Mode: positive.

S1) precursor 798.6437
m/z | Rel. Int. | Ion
262.2535 | 82 | C18H32N+
264.2690 | 85 | C18H34N+
588.5714 | 62 | C39H74NO2+
600.5704 | 350 | C40H74NO2+
602.5862 | 38 | 
618.5817 | 398 | C40H76NO3+
636.5933 | 49 | C40H78NO4+
780.6343 | 999 | C46H86NO8+
798.6442 | 419 | precursor
-> C46H88NO9+; most likely C46H87NO9 as [M+H]+. No structure assigned. Likely class: Sphingolipids. Estimated probability 0.99. Retention time: 7.3 min.

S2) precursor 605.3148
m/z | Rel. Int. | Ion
215.1435 | 46 | C15H19O+
223.0518 | 96 | C11H12O3P+
271.2060 | 112 | C19H27O+
279.1151 | 286 | C15H20O3P+
297.1254 | 44 | 
335.1775 | 217 | C19H28O3P+
343.0858 | 39 | 
493.1878 | 43 | 
549.2510 | 55 | 
605.3130 | 999 | precursor
-> C33H50O6P2, [M+H]+: Bis (2,4-di-tert-butylphenyl) pentaerythritol diphosphite or an isomer (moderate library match). CC(C)(C)c1ccc(OP2OCC3(CO2)COP(Oc2ccc(C(C)(C)C)cc2C(C)(C)C)OC3)c(C(C)(C)C)c1. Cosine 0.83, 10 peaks. Retention time: 7.3 min.

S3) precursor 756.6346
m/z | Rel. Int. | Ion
252.2690 | 46 | C17H34N+
264.2688 | 304 | C18H34N+
282.2797 | 65 | C18H36NO+
546.5601 | 48 | C37H72NO+
558.5605 | 256 | C38H72NO+
560.5766 | 51 | C38H74NO+
576.5699 | 709 | C38H74NO2+
594.5816 | 109 | C38H76NO3+
738.6208 | 999 | C44H84NO7+
756.6306 | 260 | precursor
-> Lipid: HexCer 18:1;O2/20:0 (C44H85NO8, [M+H]+). Retention time: 7.4 min.

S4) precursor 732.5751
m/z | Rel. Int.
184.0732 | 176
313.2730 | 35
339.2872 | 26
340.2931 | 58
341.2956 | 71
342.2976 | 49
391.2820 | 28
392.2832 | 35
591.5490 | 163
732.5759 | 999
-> No annotation. Retention time: 7.4 min.

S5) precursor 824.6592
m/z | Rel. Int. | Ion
262.2537 | 31 | 
264.2684 | 115 | C18H34N+
614.5862 | 54 | C41H76NO2+
626.5856 | 356 | C42H76NO2+
628.6016 | 42 | C42H78NO2+
644.5965 | 390 | C42H78NO3+
662.6068 | 40 | C42H80NO4+
683.5876 | 37 | 
806.6483 | 999 | C48H88NO8+
824.6556 | 430 | precursor
-> C48H90NO9+; most likely C48H89NO9 as [M+H]+. No structure assigned. Likely class: Sphingolipids. Estimated probability 0.99. Retention time: 7.5 min.

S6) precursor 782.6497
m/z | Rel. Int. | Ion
262.2542 | 33 | 
264.2700 | 245 | C18H34N+
282.2808 | 29 | 
572.5778 | 23 | 
584.5757 | 160 | C40H74NO+
586.5909 | 26 | 
602.5860 | 495 | C40H76NO2+
620.5956 | 79 | C40H78NO3+
764.6381 | 999 | C46H86NO7+
782.6481 | 374 | precursor
-> C46H88NO8+; most likely C46H87NO8 as [M+H]+. No structure assigned. Likely class: Sphingolipids. Estimated probability 0.95. Retention time: 7.5 min.

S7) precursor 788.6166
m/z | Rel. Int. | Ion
125.0014 | 43 | 
184.0742 | 417 | C5H15NO4P+
184.8526 | 23 | 
184.9640 | 27 | 
185.0702 | 30 | 
185.1704 | 22 | 
524.3708 | 36 | C26H55NO7P+
770.6369 | 21 | 
786.0853 | 94 | 
788.6092 | 999 | precursor
-> [M+H]+ of PC 36:1, C44H86NO8P (rule-based lipid annotation). Retention time: 7.5 min.

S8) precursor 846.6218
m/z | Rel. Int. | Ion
184.0748 | 54 | 
352.2862 | 29 | 
659.4936 | 21 | 
661.6095 | 999 | 
788.6141 | 449 | C44H87NO8P+
846.6181 | 311 | precursor
-> phosphatidylserine; PS 40:1; C46H88NO10P; [M+H]+. Retention time: 7.5 min.

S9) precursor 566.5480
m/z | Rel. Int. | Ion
252.2682 | 71 | C17H34N+
264.2682 | 704 | C18H34N+
282.2787 | 99 | C18H36NO+
518.5266 | 24 | 
530.5266 | 106 | C36H68NO+
548.5393 | 999 | C36H70NO2+
566.5538 | 145 | precursor
-> Cer 18:1;O2/18:0, C36H71NO3, [M+H]+; ceramide by its class-specific fragments. Retention time: 7.5 min.

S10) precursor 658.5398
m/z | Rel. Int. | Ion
227.1802 | 20 | 
257.2473 | 21 | 
293.2278 | 78 | C22H29+
311.2364 | 111 | C22H31O+
313.2736 | 999 | C19H37O3+
385.2724 | 192 | C25H37O3+
623.5013 | 144 | C41H67O4+
641.5091 | 211 | 
658.5374 | 857 | precursor
-> Lipid: DG 16:0_22:6 (C41H68O5, [M+NH4]+). Retention time: 7.5 min.

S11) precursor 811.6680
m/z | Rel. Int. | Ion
124.9998 | 21 | C2H6O4P+
184.0732 | 507 | C5H15NO4P+
264.2673 | 17 | 
628.5354 | 14 | 
630.6065 | 19 | 
631.6113 | 42 | 
752.5263 | 25 | 
793.6620 | 204 | C47H90N2O5P+
809.0599 | 31 | 
811.6621 | 999 | precursor
-> Level 3: SM 42:3;O2 | C47H91N2O6P | [M+H]+. Retention time: 7.5 min.

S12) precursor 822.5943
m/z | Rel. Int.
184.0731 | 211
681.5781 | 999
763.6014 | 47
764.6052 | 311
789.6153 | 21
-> No confident match or formula. Retention time: 7.5 min.

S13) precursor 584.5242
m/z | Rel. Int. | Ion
285.2428 | 98 | C17H33O3+
311.2584 | 343 | C19H35O3+
313.2744 | 404 | C19H37O3+
339.2896 | 101 | C21H39O3+
549.4881 | 999 | C35H65O4+
567.4988 | 58 | C35H67O5+
584.5247 | 254 | precursor
-> DG 16:0_16:1, C35H66O5, [M+NH4]+; diacylglycerol by its class-specific fragments. Retention time: 7.6 min.

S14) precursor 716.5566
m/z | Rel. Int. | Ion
280.3008 | 46 | C19H38N+
293.2843 | 64 | C20H37O+
325.2744 | 131 | C20H37O3+
339.2902 | 999 | C21H39O3+
378.2780 | 542 | 
392.2927 | 65 | 
462.2986 | 82 | C23H45NO6P+
575.5407 | 379 | C38H71O3+
698.5471 | 47 | C40H77NO6P+
716.5568 | 755 | precursor
-> C40H79NO7P+; most likely C40H78NO7P as [M+H]+. No structure assigned. Likely class: Glycerophospholipids. Estimated probability 1.00. Retention time: 7.6 min.

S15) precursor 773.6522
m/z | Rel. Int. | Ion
124.9997 | 10 | 
184.0733 | 451 | C5H15NO4P+
575.5634 | 11 | 
593.5913 | 11 | 
631.5624 | 14 | 
632.5676 | 196 | 
755.6387 | 94 | C44H88N2O5P+
771.1677 | 13 | 
773.6474 | 999 | precursor
-> sphingomyelin; SM 39:1;O2; C44H89N2O6P; [M+H]+. Retention time: 7.7 min.

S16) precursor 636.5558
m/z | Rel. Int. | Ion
263.2373 | 42 | C18H31O+
265.2531 | 22 | 
337.2745 | 739 | C21H37O3+
339.2898 | 779 | C21H39O3+
601.5176 | 999 | C39H69O4+
619.5283 | 285 | C39H71O5+
636.5543 | 369 | precursor
-> diacylglycerol; DG 18:1_18:2; C39H70O5; [M+NH4]+. Retention time: 7.7 min.

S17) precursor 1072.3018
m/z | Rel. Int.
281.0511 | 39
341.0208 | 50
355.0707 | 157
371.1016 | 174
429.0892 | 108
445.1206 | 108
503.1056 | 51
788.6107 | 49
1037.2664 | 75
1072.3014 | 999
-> No confident match or formula. Retention time: 7.7 min.

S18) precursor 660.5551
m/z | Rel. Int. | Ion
203.1811 | 77 | C15H23+
269.2282 | 96 | C20H29+
287.2379 | 186 | C20H31O+
339.2906 | 999 | C21H39O3+
361.2740 | 215 | C23H37O3+
483.3854 | 411 | 
625.4724 | 135 | 
625.5184 | 264 | C41H69O4+
643.5292 | 457 | C41H71O5+
660.5555 | 888 | precursor
-> Head-group and chain ions give diacylglycerol: DG 18:1_20:4, C41H70O5, [M+NH4]+. Retention time: 7.7 min.

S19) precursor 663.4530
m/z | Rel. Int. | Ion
327.0805 | 19 | 
383.1354 | 21 | 
439.2007 | 112 | C26H32O4P+
485.3975 | 20 | 
486.3822 | 25 | 
495.2624 | 373 | 
551.3265 | 373 | C34H48O4P+
607.3911 | 430 | C38H56O4P+
628.4603 | 24 | 
663.4523 | 999 | precursor
-> C42H63O4P, seen as [M+H]+. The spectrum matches Tris(2,4-di-tert-butylphenyl)phosphate, CC(C)(C)c1ccc(OP(=O)(Oc2ccc(C(C)(C)C)cc2C(C)(C)C)Oc2ccc(C(C)(C)C)cc2C(C)(C)C)c(C(C)(C)C)c1 (MSI level 2). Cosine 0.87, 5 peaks. Retention time: 7.7 min.

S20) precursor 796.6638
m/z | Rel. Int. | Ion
250.2533 | 30 | 
262.2530 | 39 | 
264.2697 | 177 | C18H34N+
598.5930 | 146 | C41H76NO+
600.6050 | 21 | 
616.6034 | 426 | C41H78NO2+
634.6148 | 59 | C41H80NO3+
655.5695 | 33 | 
778.6556 | 999 | C47H88NO7+
796.6631 | 458 | precursor
-> C47H90NO8+; most likely C47H89NO8 as [M+H]+. No structure assigned. Estimated probability 1.00. Retention time: 7.7 min.

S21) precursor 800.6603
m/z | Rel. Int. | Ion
252.2688 | 91 | C17H34N+
264.2683 | 217 | C18H34N+
356.3527 | 95 | C22H46NO2+
590.5845 | 257 | C39H76NO2+
602.5833 | 633 | C40H76NO2+
604.5983 | 213 | C44H76+•
620.5933 | 999 | C44H76O+•
638.6066 | 157 | C40H80NO4+
782.6445 | 875 | 
800.6571 | 219 | precursor
-> C46H90NO9+; most likely C46H89NO9 as [M+H]+. No structure assigned. Likely class: Fatty Acyls. Estimated probability 0.99. Retention time: 7.7 min.

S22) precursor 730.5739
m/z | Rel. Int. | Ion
265.2534 | 65 | C18H33O+
294.3163 | 110 | C20H40N+
307.3005 | 159 | C21H39O+
339.2890 | 967 | C21H39O3+
392.2919 | 999 | C20H43NO4P+
462.2989 | 199 | C23H45NO6P+
466.3299 | 62 | C23H49NO6P+
589.5534 | 626 | C39H73O3+
712.5637 | 118 | C41H79NO6P+
730.5704 | 465 | precursor
-> C41H81NO7P+; most likely C41H80NO7P as [M+H]+. No structure assigned. Estimated probability 0.99. Retention time: 7.8 min.

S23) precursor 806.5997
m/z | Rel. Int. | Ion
184.0735 | 47 | C5H15NO4P+
389.3044 | 40 | C25H41O3+
390.2784 | 89 | 
417.3343 | 324 | C27H45O3+
591.5872 | 41 | C43H75+
603.5883 | 66 | 
605.6019 | 38 | C44H77+
621.5952 | 48 | C44H77O+
665.5892 | 115 | C45H77O3+
806.6064 | 999 | precursor
-> The ion is C47H85NO7P+. Likely class: Glycerophospholipids. Estimated probability 0.99. Retention time: 7.8 min.

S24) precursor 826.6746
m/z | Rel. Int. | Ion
252.2691 | 38 | 
264.2694 | 178 | C18H34N+
282.2799 | 29 | 
616.6024 | 113 | C41H78NO2+
628.6018 | 490 | C42H78NO2+
630.6177 | 77 | C42H80NO2+
646.6122 | 608 | C42H80NO3+
664.6229 | 68 | C42H82NO4+
808.6635 | 999 | C48H90NO8+
826.6743 | 305 | precursor
-> C48H92NO9+; most likely C48H91NO9 as [M+H]+. No structure assigned. Estimated probability 0.99. Retention time: 7.8 min.

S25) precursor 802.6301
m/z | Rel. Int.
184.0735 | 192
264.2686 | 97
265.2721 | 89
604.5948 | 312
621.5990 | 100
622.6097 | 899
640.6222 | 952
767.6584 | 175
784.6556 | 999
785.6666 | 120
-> Not annotated. Retention time: 7.9 min.

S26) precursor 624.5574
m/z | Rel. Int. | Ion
264.2682 | 27 | 
265.2729 | 46 | 
325.2739 | 151 | C20H37O3+
327.2886 | 337 | C20H39O3+
337.2726 | 309 | C21H37O3+
339.2905 | 258 | C21H39O3+
589.5194 | 999 | C38H69O4+
606.6136 | 144 | 
607.5380 | 45 | 
624.5582 | 386 | precursor
-> DG 35:2, C38H70O5, [M+NH4]+; diacylglycerol by its class-specific fragments. Retention time: 7.9 min.

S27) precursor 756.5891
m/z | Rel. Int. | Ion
339.2896 | 278 | C21H39O3+
365.3058 | 76 | C23H41O3+
367.3205 | 197 | C23H43O3+
390.2749 | 89 | C20H41NO4P+
392.2931 | 33 | 
393.3334 | 29 | 
418.3061 | 156 | C22H45NO4P+
615.5682 | 198 | C41H75O3+
738.5820 | 18 | C43H81NO6P+
756.5890 | 999 | precursor
-> C43H83NO7P+; most likely C43H82NO7P as [M+H]+. No structure assigned. Likely class: Glycerophospholipids. Estimated probability 0.99. Retention time: 7.9 min.

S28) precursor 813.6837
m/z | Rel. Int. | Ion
125.0001 | 65 | C2H6O4P+
184.0732 | 672 | C5H15NO4P+
184.8512 | 37 | 
184.9630 | 45 | 
185.0690 | 44 | C4H14N2O4P+
264.2682 | 33 | C18H34N+
633.6264 | 67 | C41H81N2O2+
795.6738 | 425 | C47H92N2O5P+
811.0749 | 95 | 
813.6766 | 999 | precursor
-> Lipid: SM 42:2;O2 (C47H93N2O6P, [M+H]+). Sum composition; the individual chains are not resolved. Retention time: 7.9 min.

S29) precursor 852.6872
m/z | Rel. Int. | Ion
184.0742 | 54 | 
264.2680 | 138 | C18H34N+
612.6060 | 82 | C42H78NO+
614.6210 | 55 | C42H80NO+
630.6155 | 101 | C42H80NO2+
654.6166 | 278 | C44H80NO2+
656.6315 | 50 | 
672.6304 | 307 | C44H82NO3+
792.6671 | 92 | C48H90NO7+
834.6783 | 999 | C50H92NO8+
-> C50H94NO9+; most likely C50H93NO9 as [M+H]+. No structure assigned. Likely class: Sphingolipids. Estimated probability 0.95. Retention time: 8.0 min.

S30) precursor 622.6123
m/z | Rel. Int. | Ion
252.2680 | 34 | C17H34N+
264.2691 | 320 | C18H34N+
266.2856 | 17 | 
282.2799 | 47 | C18H36NO+
284.2953 | 26 | C18H38NO+
356.3535 | 13 | 
574.6012 | 18 | 
586.5951 | 61 | C40H76NO+
604.6034 | 625 | C40H78NO2+
622.6134 | 999 | precursor
-> Lipid: Cer 18:1;O2/22:0 (C40H79NO3, [M+H]+). Retention time: 8.0 min.

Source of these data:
Source: Mus musculus
This injection: method: QTOF positive mode; time: 36 weeks of age; treatment: high-fat diet (54% kcal lard); strain: BTBR; material: sciatic nerve; genotype: wild type
Dataset: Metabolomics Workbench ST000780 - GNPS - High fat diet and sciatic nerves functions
